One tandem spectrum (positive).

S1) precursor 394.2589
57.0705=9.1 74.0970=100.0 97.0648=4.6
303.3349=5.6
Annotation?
Ion formula C22H36NO5+; adduct and structure open. tR 8.0 min.
Peaks:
- 57.0705 C4H9+
- 74.0970 C4H12N+
- 97.0648 C6H9O+

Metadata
Source given for the study: environmental samples
Acquired on: Q Exactive
Study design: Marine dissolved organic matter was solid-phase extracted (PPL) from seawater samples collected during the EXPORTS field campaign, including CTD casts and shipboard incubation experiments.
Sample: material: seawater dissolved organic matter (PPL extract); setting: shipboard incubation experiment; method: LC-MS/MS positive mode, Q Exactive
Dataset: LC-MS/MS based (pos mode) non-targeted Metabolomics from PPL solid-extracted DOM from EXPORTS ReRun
Keywords: dom, EXPORTS, Marine Metabolomics
